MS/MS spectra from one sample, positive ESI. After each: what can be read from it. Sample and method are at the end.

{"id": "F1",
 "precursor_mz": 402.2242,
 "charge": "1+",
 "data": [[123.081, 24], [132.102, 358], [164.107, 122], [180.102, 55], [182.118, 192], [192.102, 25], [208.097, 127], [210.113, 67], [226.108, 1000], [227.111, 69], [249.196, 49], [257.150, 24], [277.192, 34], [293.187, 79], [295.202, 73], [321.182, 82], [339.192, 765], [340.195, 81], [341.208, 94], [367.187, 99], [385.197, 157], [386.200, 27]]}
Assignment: Ion formula C18H32N3O7+; adduct and structure open. Estimated probability 0.99. RT 4.5 min.
Fragment ions: 132.102 = C6H14NO2+; 164.107 = C10H14NO+; 180.102 = C10H14NO2+; 182.118 = C10H16NO2+; 208.097 = C11H14NO3+ (loss of C7H18N2O4); 210.113 = C11H16NO3+ (loss of C7H16N2O4); 226.108 = C11H16NO4+ (loss of C7H16N2O3); 249.196 = C15H25N2O+ (loss of C3H7NO6); 293.187 = C16H25N2O3+ (loss of C2H7NO4); 295.202 = C16H27N2O3+ (loss of C2H5NO4); 321.182 = C17H25N2O4+ (loss of CH7NO3); 339.192 = C17H27N2O5+ (loss of CH5NO2); 341.208 = C17H29N2O5+ (loss of CH3NO2); 367.187 = C18H27N2O6+ (loss of H2O + NH3); 385.197 = C18H29N2O7+ (loss of NH3)

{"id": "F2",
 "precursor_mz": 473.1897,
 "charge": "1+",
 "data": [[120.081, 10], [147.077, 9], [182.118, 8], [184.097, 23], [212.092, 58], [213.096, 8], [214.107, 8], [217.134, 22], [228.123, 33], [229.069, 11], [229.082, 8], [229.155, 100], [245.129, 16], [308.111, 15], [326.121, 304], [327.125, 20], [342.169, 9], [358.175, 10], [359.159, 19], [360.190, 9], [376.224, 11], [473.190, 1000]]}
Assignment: Likely formula C22H30N2O8 ([M+Na]+, ion C22H30N2NaO8+). This ion alone may not settle the call. Estimated probability 0.91. RT 3.4 min.
Fragment ions: 184.097 = C9H14NO3+; 212.092 = C10H14NO4+; 217.134 = C13H17N2O+; 228.123 = C11H18NO4+; 229.155 = C11H21N2O3+; 245.129 = C14H17N2O2+; 308.111 = C13H19NNaO6+ (loss of C9H11NO2); 326.121 = C13H21NNaO7+ (loss of C9H9NO); 359.159 = C17H24N2NaO5+ (loss of C5H6O3); 473.190 = C22H30N2NaO8+ precursor

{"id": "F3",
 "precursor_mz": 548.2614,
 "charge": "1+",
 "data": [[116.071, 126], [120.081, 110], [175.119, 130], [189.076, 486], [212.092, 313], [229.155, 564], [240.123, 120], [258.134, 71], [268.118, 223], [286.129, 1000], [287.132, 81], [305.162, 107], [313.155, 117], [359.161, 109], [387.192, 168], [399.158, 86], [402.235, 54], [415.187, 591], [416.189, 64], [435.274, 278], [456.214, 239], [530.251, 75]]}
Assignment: Likely formula C27H37N3O9 ([M+H]+, ion C27H38N3O9+). Estimated probability 0.95. RT 3.6 min.
Fragment ions: 116.071 = C5H10NO2+; 189.076 = C8H13O5+; 212.092 = C10H14NO4+; 229.155 = C11H21N2O3+; 240.123 = C12H18NO4+; 258.134 = C12H20NO5+; 268.118 = C13H18NO5+; 286.129 = C13H20NO6+; 305.162 = C17H23NO4+•; 313.155 = C18H21N2O3+; 359.161 = C19H23N2O5+ (loss of C8H15NO4); 387.192 = C21H27N2O5+ (loss of C6H11NO4); 415.187 = C22H27N2O6+ (loss of C5H11NO3); 456.214 = C24H30N3O6+ (loss of C3H8O3); 530.251 = C27H36N3O8+ (loss of H2O)

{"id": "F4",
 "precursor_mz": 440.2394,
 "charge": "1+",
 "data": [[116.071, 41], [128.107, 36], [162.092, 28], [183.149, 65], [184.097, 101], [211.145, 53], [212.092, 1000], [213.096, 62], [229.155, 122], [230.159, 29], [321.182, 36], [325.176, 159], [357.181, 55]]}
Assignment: Likely formula C21H33N3O7 ([M+H]+, ion C21H34N3O7+). Estimated probability 0.97. RT 3.4 min.
Fragment ions: 116.071 = C5H10NO2+; 183.149 = C10H19N2O+; 184.097 = C9H14NO3+; 211.145 = C11H19N2O2+; 212.092 = C10H14NO4+; 229.155 = C11H21N2O3+; 325.176 = C16H25N2O5+ (loss of C5H9NO2); 357.181 = C20H25N2O4+ (loss of CH9NO3)

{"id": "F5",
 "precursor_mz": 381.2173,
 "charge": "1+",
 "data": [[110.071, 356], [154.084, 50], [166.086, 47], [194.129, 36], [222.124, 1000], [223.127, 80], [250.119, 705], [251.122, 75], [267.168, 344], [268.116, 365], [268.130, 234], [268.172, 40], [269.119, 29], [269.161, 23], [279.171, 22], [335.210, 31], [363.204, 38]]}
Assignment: Not annotated. RT 3.9 min.

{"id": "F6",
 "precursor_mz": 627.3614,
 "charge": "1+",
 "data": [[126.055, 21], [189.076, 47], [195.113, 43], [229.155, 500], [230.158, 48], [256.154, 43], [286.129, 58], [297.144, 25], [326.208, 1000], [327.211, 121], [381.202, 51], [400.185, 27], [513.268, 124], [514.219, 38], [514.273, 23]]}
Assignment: No confident match or formula. RT 4.0 min.

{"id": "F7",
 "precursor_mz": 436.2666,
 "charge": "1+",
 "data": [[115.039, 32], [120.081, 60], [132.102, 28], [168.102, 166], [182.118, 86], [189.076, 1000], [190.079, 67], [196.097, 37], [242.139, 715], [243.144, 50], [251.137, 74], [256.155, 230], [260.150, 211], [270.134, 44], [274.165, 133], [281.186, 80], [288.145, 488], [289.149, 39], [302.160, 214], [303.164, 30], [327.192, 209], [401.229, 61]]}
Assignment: No annotation. RT 3.3 min.

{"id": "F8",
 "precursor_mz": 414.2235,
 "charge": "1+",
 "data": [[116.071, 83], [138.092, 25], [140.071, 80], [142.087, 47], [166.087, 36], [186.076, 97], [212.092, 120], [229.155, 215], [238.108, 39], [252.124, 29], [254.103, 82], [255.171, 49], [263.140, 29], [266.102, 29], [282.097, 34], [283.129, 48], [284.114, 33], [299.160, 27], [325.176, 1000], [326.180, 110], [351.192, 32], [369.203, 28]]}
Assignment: Likely formula C19H31N3O7 ([M+H]+, ion C19H32N3O7+). Estimated probability 0.70. RT 3.0 min.
Fragment ions: 116.071 = C5H10NO2+; 140.071 = C7H10NO2+; 142.087 = C7H12NO2+; 186.076 = C8H12NO4+; 212.092 = C10H14NO4+; 229.155 = C11H21N2O3+ (loss of C8H11NO4); 254.103 = C12H16NO5+ (loss of C7H16N2O2); 255.171 = C13H23N2O3+ (loss of C6H9NO4); 283.129 = C13H19N2O5+ (loss of C6H13NO2); 325.176 = C16H25N2O5+ (loss of C3H7NO2)

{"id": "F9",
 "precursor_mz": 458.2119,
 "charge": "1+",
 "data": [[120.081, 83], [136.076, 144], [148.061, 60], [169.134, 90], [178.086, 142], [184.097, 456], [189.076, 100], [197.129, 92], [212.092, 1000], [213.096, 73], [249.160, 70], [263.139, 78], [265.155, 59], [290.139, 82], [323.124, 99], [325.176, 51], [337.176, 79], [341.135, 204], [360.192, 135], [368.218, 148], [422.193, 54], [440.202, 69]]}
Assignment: Likely formula C20H31N3O9 ([M+H]+, ion C20H32N3O9+). Estimated probability 0.97. RT 2.7 min.
Fragment ions: 136.076 = C8H10NO+; 148.061 = C5H10NO4+; 169.134 = C9H17N2O+; 178.086 = C10H12NO2+; 184.097 = C9H14NO3+; 189.076 = C8H13O5+; 197.129 = C10H17N2O2+; 212.092 = C10H14NO4+; 249.160 = C14H21N2O2+; 263.139 = C14H19N2O3+ (loss of C6H13NO6); 265.155 = C14H21N2O3+ (loss of C6H11NO6); 290.139 = C16H20NO4+ (loss of C4H12N2O5); 323.124 = C15H19N2O6+ (loss of C5H13NO3); 325.176 = C16H25N2O5+ (loss of C4H7NO4); 337.176 = C17H25N2O5+ (loss of C3H7NO4); 341.135 = C15H21N2O7+ (loss of C5H11NO2); 360.192 = C19H26N3O4+ (loss of CH6O5); 368.218 = C18H30N3O5+ (loss of C2H2O4); 422.193 = C20H28N3O7+ (loss of 2 H2O); 440.202 = C20H30N3O8+ (loss of H2O)

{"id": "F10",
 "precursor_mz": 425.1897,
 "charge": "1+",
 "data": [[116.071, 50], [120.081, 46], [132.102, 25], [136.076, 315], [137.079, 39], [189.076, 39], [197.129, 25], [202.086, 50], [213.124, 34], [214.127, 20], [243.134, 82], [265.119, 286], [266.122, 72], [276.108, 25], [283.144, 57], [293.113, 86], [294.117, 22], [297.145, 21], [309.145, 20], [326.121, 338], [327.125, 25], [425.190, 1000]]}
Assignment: Likely formula C18H30N2O8 ([M+Na]+, ion C18H30N2NaO8+). This ion alone may not settle the call. Estimated probability 0.91. RT 2.5 min.
Fragment ions: 116.071 = C5H10NO2+; 132.102 = C6H14NO2+; 136.076 = C8H10NO+; 189.076 = C8H13O5+; 197.129 = C10H17N2O2+; 202.086 = C12H12NO2+; 213.124 = C10H17N2O3+; 243.134 = C11H19N2O4+ (loss of C7H11NaO4); 265.119 = C13H17N2O4+ (loss of C5H13NaO4); 276.108 = C11H18NO7+ (loss of C7H12NNaO); 283.144 = C17H19N2O2+ (loss of CH11NaO6); 297.145 = C14H21N2O5+ (loss of C4H9NaO3); 309.145 = C15H21N2O5+ (loss of C3H9NaO3); 326.121 = C13H21NNaO7+ (loss of C5H9NO); 425.190 = C18H30N2NaO8+ precursor

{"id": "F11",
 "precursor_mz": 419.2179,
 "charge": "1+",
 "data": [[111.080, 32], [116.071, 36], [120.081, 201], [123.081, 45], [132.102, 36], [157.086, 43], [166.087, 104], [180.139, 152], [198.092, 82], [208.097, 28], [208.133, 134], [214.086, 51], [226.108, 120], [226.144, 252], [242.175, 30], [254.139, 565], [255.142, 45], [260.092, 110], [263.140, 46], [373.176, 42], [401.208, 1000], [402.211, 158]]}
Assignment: Likely formula C22H30N2O6 ([M+H]+, ion C22H31N2O6+). Estimated probability 0.97. RT 4.9 min.
Fragment ions: 123.081 = C8H11O+; 157.086 = C8H13O3+; 166.087 = C9H12NO2+; 180.139 = C11H18NO+; 198.092 = C13H12NO+; 208.133 = C12H18NO2+; 214.086 = C13H12NO2+; 226.108 = C11H16NO4+ (loss of C11H15NO2); 226.144 = C12H20NO3+ (loss of C10H11NO3); 254.139 = C13H20NO4+ (loss of C9H11NO2); 260.092 = C14H14NO4+ (loss of C8H17NO2); 263.140 = C14H19N2O3+ (loss of C8H12O3); 373.176 = C20H25N2O5+ (loss of C2H6O); 401.208 = C22H29N2O5+ (loss of H2O)

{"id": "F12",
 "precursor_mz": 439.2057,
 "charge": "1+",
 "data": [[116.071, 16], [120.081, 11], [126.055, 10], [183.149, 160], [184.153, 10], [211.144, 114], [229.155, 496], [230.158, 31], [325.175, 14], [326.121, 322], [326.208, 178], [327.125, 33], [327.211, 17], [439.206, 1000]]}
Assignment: Likely formula C19H32N2O8 ([M+Na]+, ion C19H32N2NaO8+). Class: Carboxylic acids and derivatives. This ion alone may not settle the call. Estimated probability 0.92. RT 3.1 min.
Fragment ions: 183.149 = C10H19N2O+; 211.144 = C11H19N2O2+; 229.155 = C11H21N2O3+; 326.121 = C13H21NNaO7+ (loss of C6H11NO); 439.206 = C19H32N2NaO8+ precursor

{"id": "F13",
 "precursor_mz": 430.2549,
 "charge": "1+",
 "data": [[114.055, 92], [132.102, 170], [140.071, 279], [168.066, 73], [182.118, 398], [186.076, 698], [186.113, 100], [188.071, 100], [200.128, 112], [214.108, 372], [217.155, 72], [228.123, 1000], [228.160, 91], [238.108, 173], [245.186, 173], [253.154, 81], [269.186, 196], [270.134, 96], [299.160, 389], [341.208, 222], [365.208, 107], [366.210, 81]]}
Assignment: Likely formula C20H35N3O7 ([M+H]+, ion C20H36N3O7+). Estimated probability 0.95. RT 3.7 min.
Fragment ions: 114.055 = C5H8NO2+; 132.102 = C6H14NO2+; 140.071 = C7H10NO2+; 168.066 = C8H10NO3+; 182.118 = C10H16NO2+; 186.076 = C8H12NO4+; 186.113 = C9H16NO3+; 188.071 = C11H10NO2+; 200.128 = C10H18NO3+; 214.108 = C10H16NO4+; 217.155 = C10H21N2O3+; 228.123 = C11H18NO4+; 228.160 = C12H22NO3+; 238.108 = C12H16NO4+ (loss of C8H20N2O3); 245.186 = C12H25N2O3+ (loss of C8H11NO4); 253.154 = C13H21N2O3+ (loss of C7H15NO4); 269.186 = C14H25N2O3+ (loss of C6H11NO4); 270.134 = C13H20NO5+ (loss of C7H16N2O2); 299.160 = C14H23N2O5+ (loss of C6H13NO2); 341.208 = C17H29N2O5+ (loss of C3H7NO2); 365.208 = C19H29N2O5+ (loss of CH7NO2)

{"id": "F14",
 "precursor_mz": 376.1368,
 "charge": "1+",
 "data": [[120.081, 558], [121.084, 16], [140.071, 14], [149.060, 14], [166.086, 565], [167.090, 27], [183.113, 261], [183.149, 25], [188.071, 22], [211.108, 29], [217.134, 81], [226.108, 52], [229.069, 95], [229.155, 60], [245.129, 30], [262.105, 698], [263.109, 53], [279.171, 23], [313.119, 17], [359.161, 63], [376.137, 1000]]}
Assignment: Likely formula C17H23NO7 ([M+Na]+, ion C17H23NNaO7+). This ion alone may not settle the call. Estimated probability 0.93. RT 3.1 min.
Fragment ions: 166.086 = C9H12NO2+; 226.108 = C11H16NO4+ (loss of C6H7NaO3); 229.069 = C8H14NaO6+ (loss of C9H9NO); 262.105 = C12H17NNaO4+ (loss of C5H6O3); 376.137 = C17H23NNaO7+ precursor

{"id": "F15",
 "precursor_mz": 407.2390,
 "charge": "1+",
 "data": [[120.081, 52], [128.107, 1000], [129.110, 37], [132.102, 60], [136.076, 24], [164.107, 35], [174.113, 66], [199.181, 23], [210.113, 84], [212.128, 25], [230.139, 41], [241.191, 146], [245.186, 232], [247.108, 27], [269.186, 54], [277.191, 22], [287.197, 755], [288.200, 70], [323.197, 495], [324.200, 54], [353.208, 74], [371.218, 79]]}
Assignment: Likely formula C18H34N2O8 ([M+H]+, ion C18H35N2O8+). Estimated probability 0.88. RT 3.1 min.
Fragment ions: 128.107 = C7H14NO+; 132.102 = C6H14NO2+; 174.113 = C8H16NO3+; 210.113 = C11H16NO3+ (loss of C7H19NO5); 230.139 = C11H20NO4+ (loss of C7H15NO4); 241.191 = C13H25N2O2+ (loss of C5H10O6); 245.186 = C12H25N2O3+ (loss of C6H10O5); 269.186 = C14H25N2O3+ (loss of C4H10O5); 287.197 = C14H27N2O4+ (loss of C4H8O4); 323.197 = C17H27N2O4+ (loss of CH8O4); 353.208 = C18H29N2O5+ (loss of 3 H2O); 371.218 = C18H31N2O6+ (loss of 2 H2O)

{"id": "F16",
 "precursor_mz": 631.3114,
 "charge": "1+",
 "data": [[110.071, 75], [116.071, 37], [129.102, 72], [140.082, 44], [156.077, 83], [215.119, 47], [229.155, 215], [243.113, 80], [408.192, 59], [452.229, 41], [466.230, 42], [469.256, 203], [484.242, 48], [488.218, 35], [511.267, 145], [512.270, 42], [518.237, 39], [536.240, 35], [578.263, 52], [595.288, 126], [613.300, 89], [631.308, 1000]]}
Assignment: Level 4: C36H43FN4O3S | [M+H]+. RT 2.4 min.
Fragment ions: 110.071 = C5H8N3+; 116.071 = C5H10NO2+; 129.102 = C6H13N2O+; 140.082 = C6H10N3O+; 156.077 = C6H10N3O2+; 229.155 = C11H21N2O3+; 518.237 = C29H34N4O3S+•; 536.240 = C30H35FN3O3S+ (loss of C6H9N); 578.263 = C36H37FN3OS+ (loss of 2 H2O + NH3); 595.288 = C36H41N3O3S+•; 613.300 = C36H42FN4O2S+ (loss of H2O); 631.308 = C36H44FN4O3S+ precursor

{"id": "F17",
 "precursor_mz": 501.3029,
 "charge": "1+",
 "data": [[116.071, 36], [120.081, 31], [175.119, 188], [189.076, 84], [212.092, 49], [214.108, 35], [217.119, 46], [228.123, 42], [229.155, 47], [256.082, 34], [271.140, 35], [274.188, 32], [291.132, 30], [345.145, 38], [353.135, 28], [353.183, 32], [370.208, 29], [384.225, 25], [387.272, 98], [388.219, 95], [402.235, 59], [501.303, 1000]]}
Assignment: Likely formula C22H40N6O7 ([M+H]+, ion C22H41N6O7+). Estimated probability 0.93. RT 2.7 min.
Fragment ions: 116.071 = C5H10NO2+; 175.119 = C6H15N4O2+; 189.076 = C8H13O5+; 212.092 = C10H14NO4+; 214.108 = C10H16NO4+; 217.119 = C9H17N2O4+; 228.123 = C11H18NO4+; 229.155 = C11H21N2O3+; 271.140 = C11H19N4O4+; 274.188 = C11H24N5O3+; 370.208 = C16H28N5O5+ (loss of C6H13NO2); 384.225 = C17H30N5O5+ (loss of C5H11NO2); 387.272 = C17H35N6O4+ (loss of C5H6O3); 388.219 = C16H30N5O6+ (loss of C6H11NO); 402.235 = C17H32N5O6+ (loss of C5H9NO); 501.303 = C22H41N6O7+ precursor

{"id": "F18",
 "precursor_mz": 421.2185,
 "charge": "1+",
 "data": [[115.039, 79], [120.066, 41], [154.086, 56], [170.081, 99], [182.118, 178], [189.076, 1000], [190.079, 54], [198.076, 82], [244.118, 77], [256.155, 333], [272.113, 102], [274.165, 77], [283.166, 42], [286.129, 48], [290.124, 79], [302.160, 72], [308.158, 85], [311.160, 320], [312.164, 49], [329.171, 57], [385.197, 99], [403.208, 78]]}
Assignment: Ion formula C18H33N2O9+; adduct and structure open. This ion alone may not settle the call. Estimated probability 0.91. RT 2.5 min.
Fragment ions: 115.039 = C5H7O3+; 154.086 = C8H12NO2+; 170.081 = C8H12NO3+; 182.118 = C10H16NO2+; 189.076 = C8H13O5+; 198.076 = C9H12NO4+; 244.118 = C11H18NO5+ (loss of C7H15NO4); 256.155 = C13H22NO4+ (loss of C5H11NO5); 272.113 = C12H18NO6+ (loss of C6H15NO3); 274.165 = C13H24NO5+ (loss of C5H9NO4); 283.166 = C14H23N2O4+ (loss of C4H10O5); 286.129 = C13H20NO6+ (loss of C5H13NO3); 290.124 = C12H20NO7+ (loss of C6H13NO2); 302.160 = C14H24NO6+ (loss of C4H9NO3); 311.160 = C15H23N2O5+ (loss of C3H10O4); 329.171 = C15H25N2O6+ (loss of C3H8O3); 385.197 = C18H29N2O7+ (loss of 2 H2O); 403.208 = C18H31N2O8+ (loss of H2O)

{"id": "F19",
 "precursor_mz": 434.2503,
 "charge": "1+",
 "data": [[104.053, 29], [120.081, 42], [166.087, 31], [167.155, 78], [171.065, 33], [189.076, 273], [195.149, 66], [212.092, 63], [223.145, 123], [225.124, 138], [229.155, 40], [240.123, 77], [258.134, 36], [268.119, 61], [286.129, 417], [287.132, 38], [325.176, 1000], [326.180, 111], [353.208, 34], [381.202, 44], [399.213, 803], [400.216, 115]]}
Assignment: Ion formula C19H36N3O8+; adduct and structure open. This ion alone may not settle the call. Estimated probability 0.94. RT 3.0 min.
Fragment ions: 167.155 = C10H19N2+; 189.076 = C8H13O5+; 195.149 = C11H19N2O+; 212.092 = C10H14NO4+; 223.145 = C12H19N2O2+; 225.124 = C11H17N2O3+; 229.155 = C11H21N2O3+; 240.123 = C12H18NO4+ (loss of C7H18N2O4); 286.129 = C13H20NO6+ (loss of C6H16N2O2); 325.176 = C16H25N2O5+ (loss of C3H11NO3); 381.202 = C19H29N2O6+ (loss of 2 H2O + NH3); 399.213 = C19H31N2O7+ (loss of H2O + NH3)

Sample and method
Sample origin: Viridibacillus sp. OK051
Acquired on: Q Exactive
Medium: R2A
Extract: methanol-water (1:1)
Material: culture supernatant
Method: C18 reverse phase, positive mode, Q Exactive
Strain: Viridibacillus sp. OK051
Title: Populus trees 153 microbial isolates
Tags: Populus tree, Plant-microbiome
